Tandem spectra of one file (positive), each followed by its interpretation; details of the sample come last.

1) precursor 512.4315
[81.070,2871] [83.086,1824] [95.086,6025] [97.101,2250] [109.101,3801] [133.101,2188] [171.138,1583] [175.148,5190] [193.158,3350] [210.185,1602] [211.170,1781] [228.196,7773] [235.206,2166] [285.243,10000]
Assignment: Ion formula probably C30H58NO5+. It comes off at 12.1 min.
Fragment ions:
81.070: C6H9+
83.086: C6H11+
95.086: C7H11+
97.101: C7H13+
109.101: C8H13+
133.101: C10H13+
171.138: C10H19O2+
175.148: C13H19+
193.158: C13H21O+
210.185: C13H24NO+
211.170: C13H23O2+
228.196: C13H26NO2+
235.206: C16H27O+
285.243: C17H33O3+

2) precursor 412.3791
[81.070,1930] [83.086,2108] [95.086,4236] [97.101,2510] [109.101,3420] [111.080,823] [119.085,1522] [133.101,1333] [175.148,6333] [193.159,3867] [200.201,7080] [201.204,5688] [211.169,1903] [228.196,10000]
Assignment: Level 4: C25H49NO3 | [M+H]+. It comes off at 12.1 min.
Fragment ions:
81.070: C6H9+
83.086: C6H11+
95.086: C7H11+
97.101: C7H13+
109.101: C8H13+
111.080: C7H11O+
119.085: C9H11+
133.101: C10H13+
175.148: C13H19+
193.159: C13H21O+
200.201: C12H26NO+
211.169: C13H23O2+
228.196: C13H26NO2+ (C12H24O lost)

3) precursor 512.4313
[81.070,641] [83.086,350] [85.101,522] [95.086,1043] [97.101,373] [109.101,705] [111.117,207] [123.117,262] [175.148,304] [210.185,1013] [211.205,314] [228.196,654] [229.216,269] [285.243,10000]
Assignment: Ion formula probably C30H58NO5+. Class: Glycerolipids. It comes off at 12.2 min.
Fragment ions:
81.070: C6H9+
85.101: C6H13+
95.086: C7H11+
109.101: C8H13+
210.185: C13H24NO+
228.196: C13H26NO2+
285.243: C17H33O3+

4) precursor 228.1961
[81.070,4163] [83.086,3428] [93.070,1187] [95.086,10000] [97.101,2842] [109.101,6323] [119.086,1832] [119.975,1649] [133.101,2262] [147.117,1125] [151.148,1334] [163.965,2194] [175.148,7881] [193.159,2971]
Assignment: Ion formula C13H26NO2+; adduct and structure open. Class: Fatty Acyls. It comes off at 12.1 min.
Fragment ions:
81.070: C6H9+ (C7H17NO2 lost)
83.086: C6H11+ (C7H15NO2 lost)
93.070: C7H9+ (C6H17NO2 lost)
95.086: C7H11+ (C6H15NO2 lost)
97.101: C7H13+ (C6H13NO2 lost)
109.101: C8H13+ (C5H13NO2 lost)
119.086: C9H11+ (C4H15NO2 lost)
133.101: C10H13+ (C3H13NO2 lost)
147.117: C11H15+ (C2H11NO2 lost)
151.148: C11H19+ (C2H7NO2 lost)
175.148: C13H19+ (2 H2O + NH3 lost)
193.159: C13H21O+ (H2O + NH3 lost)

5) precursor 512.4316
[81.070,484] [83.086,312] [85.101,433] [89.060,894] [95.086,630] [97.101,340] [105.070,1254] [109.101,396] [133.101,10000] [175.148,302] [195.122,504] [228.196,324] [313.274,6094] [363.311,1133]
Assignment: Ion formula probably C30H58NO5+. It comes off at 12.4 min.
Fragment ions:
81.070: C6H9+
85.101: C6H13+
95.086: C7H11+
105.070: C8H9+
133.101: C10H13+
195.122: C8H19O5+
313.274: C19H37O3+ (C11H21NO2 lost)
363.311: C20H43O5+ (C10H15N lost)

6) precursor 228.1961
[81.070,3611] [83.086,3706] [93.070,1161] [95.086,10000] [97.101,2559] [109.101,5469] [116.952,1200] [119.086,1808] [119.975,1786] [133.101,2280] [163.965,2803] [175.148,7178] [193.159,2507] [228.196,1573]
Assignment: Ion formula C13H26NO2+; adduct and structure open. It comes off at 12.2 min.
Fragment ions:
81.070: C6H9+ (C7H17NO2 lost)
83.086: C6H11+ (C7H15NO2 lost)
93.070: C7H9+ (C6H17NO2 lost)
95.086: C7H11+ (C6H15NO2 lost)
97.101: C7H13+ (C6H13NO2 lost)
109.101: C8H13+ (C5H13NO2 lost)
119.086: C9H11+ (C4H15NO2 lost)
133.101: C10H13+ (C3H13NO2 lost)
175.148: C13H19+ (2 H2O + NH3 lost)
193.159: C13H21O+ (H2O + NH3 lost)
228.196: C13H26NO2+ (precursor)

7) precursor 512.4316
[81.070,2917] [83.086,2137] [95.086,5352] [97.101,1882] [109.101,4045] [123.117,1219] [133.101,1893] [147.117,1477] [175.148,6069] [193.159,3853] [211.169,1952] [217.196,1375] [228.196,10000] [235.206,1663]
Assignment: Ion formula probably C30H58NO5+. It comes off at 12.0 min.
Fragment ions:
81.070: C6H9+
83.086: C6H11+
95.086: C7H11+
97.101: C7H13+
109.101: C8H13+
123.117: C9H15+
133.101: C10H13+
147.117: C11H15+
175.148: C13H19+
193.159: C13H21O+
211.169: C13H23O2+
217.196: C16H25+
228.196: C13H26NO2+
235.206: C16H27O+

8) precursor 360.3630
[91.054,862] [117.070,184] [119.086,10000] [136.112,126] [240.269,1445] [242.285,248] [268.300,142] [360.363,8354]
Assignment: Ion formula C25H46N+; adduct and structure open. Class: Benzene and substituted derivatives. It comes off at 12.3 min.
Fragment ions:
91.054: C7H7+
119.086: C9H11+
240.269: C16H34N+ (C9H12 lost)
360.363: C25H46N+ (precursor)

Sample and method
Source given for the study: environmental samples
Instrument: Q Exactive
Preparation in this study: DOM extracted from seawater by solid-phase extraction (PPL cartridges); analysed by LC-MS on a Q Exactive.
This injection: method: Q Exactive LC-MS; extract: solid-phase extraction (PPL); setting: coral reef; material: coral reef seawater dissolved organic matter
Data set: DOM - Curacao Coral Reef
Tags: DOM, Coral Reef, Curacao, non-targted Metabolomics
